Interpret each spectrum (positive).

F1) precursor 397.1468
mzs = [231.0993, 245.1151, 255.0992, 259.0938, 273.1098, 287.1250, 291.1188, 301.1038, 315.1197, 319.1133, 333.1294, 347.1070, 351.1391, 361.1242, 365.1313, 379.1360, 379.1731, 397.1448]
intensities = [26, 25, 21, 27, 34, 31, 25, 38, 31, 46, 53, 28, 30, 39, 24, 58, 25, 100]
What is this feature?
Main product ions: 379.1360 C19H23O8+, 361.1242 C19H21O7+, 333.1294 C18H21O6+, 301.1038 C17H17O5+. Likely formula C19H24O9 ([M+H]+, ion C19H25O9+). Eluted at 4.0 min.

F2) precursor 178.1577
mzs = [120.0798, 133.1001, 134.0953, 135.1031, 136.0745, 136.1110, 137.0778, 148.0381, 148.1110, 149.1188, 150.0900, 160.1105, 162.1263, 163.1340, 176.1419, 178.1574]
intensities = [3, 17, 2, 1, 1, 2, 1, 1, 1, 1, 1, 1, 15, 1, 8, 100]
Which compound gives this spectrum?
Fragment formulas: 162.1263 C11H16N+, 148.1110 C10H14N+, 136.1110 C9H14N+, 134.0953 C9H12N+, 133.1001 C10H13+, 120.0798 C8H10N+. Likely formula C12H19N ([M+H]+, ion C12H20N+). Likely class: Benzene and substituted derivatives. Eluted at 3.8 min.
Ranked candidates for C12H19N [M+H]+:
- 2,6-Diisopropylaniline, CC(C)c1cccc(C(C)C)c1N, p=0.31
- none of these, p=0.69

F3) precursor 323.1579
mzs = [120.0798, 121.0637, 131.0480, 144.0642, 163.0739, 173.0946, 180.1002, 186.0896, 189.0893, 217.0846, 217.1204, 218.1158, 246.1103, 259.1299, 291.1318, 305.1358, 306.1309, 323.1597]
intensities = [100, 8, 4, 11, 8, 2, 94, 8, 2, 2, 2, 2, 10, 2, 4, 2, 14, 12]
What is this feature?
Assigned ions: 306.1309 C16H20NO5+, 180.1002 C10H14NO2+, 120.0798 C8H10N+. Likely formula C16H22N2O5 ([M+H]+, ion C16H23N2O5+). Likely class: Carboxylic acids and derivatives. Eluted at 3.8 min.
Ranked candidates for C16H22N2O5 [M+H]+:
- COC(=O)C(N)CCC(=O)NC(Cc1ccccc1)C(=O)OC (in silico), p=0.19
- none of these, p=0.81

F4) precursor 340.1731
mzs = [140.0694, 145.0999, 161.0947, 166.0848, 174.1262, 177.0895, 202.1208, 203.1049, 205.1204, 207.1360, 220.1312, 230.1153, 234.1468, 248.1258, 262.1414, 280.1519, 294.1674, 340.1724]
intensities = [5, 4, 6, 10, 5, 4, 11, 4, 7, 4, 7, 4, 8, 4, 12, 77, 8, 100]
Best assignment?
Fragments: 280.1519 C15H22NO4+, 262.1414 C15H20NO3+. Likely formula C17H25NO6 ([M+H]+, ion C17H26NO6+). Eluted at 3.7 min.

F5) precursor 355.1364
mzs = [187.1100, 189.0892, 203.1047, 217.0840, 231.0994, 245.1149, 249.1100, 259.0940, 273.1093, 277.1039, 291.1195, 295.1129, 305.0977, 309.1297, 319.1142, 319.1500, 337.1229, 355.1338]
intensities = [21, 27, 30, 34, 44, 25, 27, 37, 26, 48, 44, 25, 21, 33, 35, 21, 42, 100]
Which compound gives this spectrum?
Fragment formulas: 291.1195 C16H19O5+, 277.1039 C15H17O5+. Likely formula C17H22O8 ([M+H]+, ion C17H23O8+). Eluted at 4.0 min.

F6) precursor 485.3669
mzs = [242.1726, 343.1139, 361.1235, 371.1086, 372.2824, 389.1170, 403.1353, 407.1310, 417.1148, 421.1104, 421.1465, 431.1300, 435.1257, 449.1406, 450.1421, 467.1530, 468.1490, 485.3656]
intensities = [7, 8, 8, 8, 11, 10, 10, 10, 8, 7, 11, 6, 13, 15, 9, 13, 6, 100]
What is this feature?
Unknown. Eluted at 3.8 min.

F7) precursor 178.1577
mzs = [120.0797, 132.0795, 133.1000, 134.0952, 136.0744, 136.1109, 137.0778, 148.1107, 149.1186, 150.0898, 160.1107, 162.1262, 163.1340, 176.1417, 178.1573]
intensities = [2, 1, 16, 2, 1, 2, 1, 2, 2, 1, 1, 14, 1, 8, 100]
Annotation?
Assigned ions: 162.1262 C11H16N+, 133.1000 C10H13+, 120.0797 C8H10N+. Likely formula C12H19N ([M+H]+, ion C12H20N+). Eluted at 4.0 min.
Ranked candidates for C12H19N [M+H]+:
- 2,6-Diisopropylaniline, CC(C)c1cccc(C(C)C)c1N, p=0.31
- none of these, p=0.69

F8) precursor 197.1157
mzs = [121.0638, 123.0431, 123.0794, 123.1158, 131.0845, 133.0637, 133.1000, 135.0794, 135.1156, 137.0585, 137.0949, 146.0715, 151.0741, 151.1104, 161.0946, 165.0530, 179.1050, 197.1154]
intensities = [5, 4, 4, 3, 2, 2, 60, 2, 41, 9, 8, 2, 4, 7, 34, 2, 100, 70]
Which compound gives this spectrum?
Fragments: 179.1050 C11H15O2+, 161.0946 C11H13O+, 135.1156 C10H15+, 133.1000 C10H13+. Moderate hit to Loliolide, OC1CC(C)(C)C2=CC(=O)OC2(C)C1; C11H16O3 as [M+H]+. The formula is firmer than the structure. Class: Benzofurans. Eluted at 3.8 min.

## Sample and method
Listed for the study as a whole: Synechococcus, environmental samples
Instrument: Orbitrap Fusion
Preparation in this study: Solid-phase extraction (PPL) of marine DOM; LC-MS/MS in positive mode on an Orbitrap Fusion.
Run details: material: algal extract diluted in marine DOM; method: positive mode MS2, Orbitrap Fusion
Dataset: DOM Interlab-LCMS 2021 - lab20
